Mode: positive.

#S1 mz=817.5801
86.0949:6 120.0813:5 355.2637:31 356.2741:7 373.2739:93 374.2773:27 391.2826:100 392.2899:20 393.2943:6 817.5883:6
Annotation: Ion formula C48H81O10+; adduct and structure open. Confidence 0.91. RT 5.2 min.
Peak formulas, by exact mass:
- 817.5883: precursor
- 392.2899: C24H40O4+•
- 391.2826: C24H39O4+
- 373.2739: C24H37O3+
- 355.2637: C24H35O2+

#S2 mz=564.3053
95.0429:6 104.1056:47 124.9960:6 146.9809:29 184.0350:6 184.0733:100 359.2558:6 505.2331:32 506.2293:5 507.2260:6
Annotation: Ion formula C28H48NNaO7P+; adduct and structure open. Class: Glycerophospholipids. Confidence 0.98. RT 6.2 min.
Peak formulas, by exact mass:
- 506.2293: C24H38NNaO7P+
- 505.2331: C25H39NaO7P+
- 359.2558: C21H36NaO3+
- 146.9809: C2H5NaO4P+

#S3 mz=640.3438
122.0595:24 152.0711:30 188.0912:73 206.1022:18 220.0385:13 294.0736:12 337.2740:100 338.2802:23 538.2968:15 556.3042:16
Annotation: Ion C29H55NO12P+, likely [M+H]+ of C29H54NO12P; structure open. Class: Glycerophospholipids. Confidence 0.96. RT 6.2 min.
Structure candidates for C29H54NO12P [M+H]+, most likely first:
- CCCCCC=CCC=CCCCCCCCC(=O)OCC(O)COP(=O)(O)OCCNCC1(O)OCC(O)C(O)C1O (0.44)
- CCCCCC=CCC=CCCCCCCCC(=O)OC(CO)COP(=O)(O)OCCNCC1(O)OCC(O)C(O)C1O (0.27)
- Hexosyl LPE 18:2, CCCCCC=CCC=CCCCCCCCC(=O)OC(CO)COP(=O)(O)OCCNC1OC(CO)C(O)C(O)C1O (0.06)
- other (0.23)
Peak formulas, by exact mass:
- 556.3042: C28H47NO8P+
- 538.2968: C21H49NO12P+
- 337.2740: C21H37O3+
- 294.0736: C10H17NO7P+
- 206.1022: C8H16NO5+
- 188.0912: C8H14NO4+
- 152.0711: C8H10NO2+
- 122.0595: C7H8NO+

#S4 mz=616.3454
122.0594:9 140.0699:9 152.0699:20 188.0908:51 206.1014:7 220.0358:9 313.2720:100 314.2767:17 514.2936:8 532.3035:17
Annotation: Ion C27H55NO12P+, likely [M+H]+ of C27H54NO12P; structure open. Class: Glycerophospholipids. Confidence 0.91. RT 6.4 min.
Structure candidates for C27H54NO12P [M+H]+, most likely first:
- CCCCCCCCCCCCCCCC(=O)OCC(O)COP(=O)(O)OCCNCC1(O)OCC(O)C(O)C1O (0.41)
- CCCCCCCCCCCCCCCC(=O)OC(CO)COP(=O)(O)OCCNCC1(O)OCC(O)C(O)C1O (0.13)
- other (0.46)
Peak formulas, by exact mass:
- 532.3035: C26H47NO8P+
- 514.2936: C26H45NO7P+
- 313.2720: C19H37O3+
- 220.0358: C7H11NO5P+
- 206.1014: C8H16NO5+
- 188.0908: C8H14NO4+
- 152.0699: C8H10NO2+
- 140.0699: C7H10NO2+
- 122.0594: C7H8NO+

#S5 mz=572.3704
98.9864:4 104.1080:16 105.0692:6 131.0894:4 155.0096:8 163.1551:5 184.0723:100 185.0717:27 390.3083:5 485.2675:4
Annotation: Level 3: LPC 22:4 | C30H54NO7P | [M+H]+. RT 6.9 min.
Peak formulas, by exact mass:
- 485.2675: C25H42O7P+
- 155.0096: C3H8O5P+
- 105.0692: C8H9+

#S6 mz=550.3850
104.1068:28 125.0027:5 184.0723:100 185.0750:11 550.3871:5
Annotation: lysophosphatidylcholine; LPC 20:1; C28H56NO7P; [M+H]+. Double-bond position and branching are not determined. RT 7.5 min.
Peak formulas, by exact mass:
- 550.3871: precursor
- 104.1068: C5H14NO+

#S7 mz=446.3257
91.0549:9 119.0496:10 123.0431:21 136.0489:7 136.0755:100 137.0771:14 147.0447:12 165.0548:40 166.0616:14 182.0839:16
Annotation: Ion formula C27H44NO4+; adduct and structure open. Class: Carboxylic acids and derivatives. Confidence 1.00. RT 7.9 min.
Peak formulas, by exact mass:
- 166.0616: C9H10O3+•
- 165.0548: C9H9O3+
- 147.0447: C9H7O2+
- 136.0755: C8H10NO+
- 123.0431: C7H7O2+
- 119.0496: C8H7O+
- 91.0549: C7H7+

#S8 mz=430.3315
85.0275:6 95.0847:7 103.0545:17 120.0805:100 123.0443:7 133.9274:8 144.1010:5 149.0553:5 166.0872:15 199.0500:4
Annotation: Ion C27H44NO3+, likely [M+H]+ of C27H43NO3; structure open. Class: Carboxylic acids and derivatives. Confidence 0.95. RT 8.7 min.
Peak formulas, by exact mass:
- 144.1010: C7H14NO2+
- 123.0443: C7H7O2+
- 120.0805: C8H10N+
- 103.0545: C8H7+
- 95.0847: C7H11+
- 85.0275: C4H5O2+

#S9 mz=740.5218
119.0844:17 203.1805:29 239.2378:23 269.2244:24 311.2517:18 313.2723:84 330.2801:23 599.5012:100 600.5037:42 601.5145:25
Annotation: Lipid: PE 36:4 (C41H74NO8P, [M+H]+). Sum composition; the individual chains are not resolved. RT 9.4 min.
Peak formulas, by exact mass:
- 599.5012: C39H67O4+
- 330.2801: C22H36NO+
- 313.2723: C19H37O3+
- 239.2378: C16H31O+
- 119.0844: C9H11+

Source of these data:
Organism or sample type: Mus musculus
Instrument: maXis
Treatment: gavage of Glycocholic acid
Health: healthy
Material: liver
Extract: methanol-water (7:3)
Background: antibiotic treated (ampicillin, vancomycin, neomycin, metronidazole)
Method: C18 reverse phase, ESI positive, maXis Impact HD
Title: Antibiotic Mice All Tissue
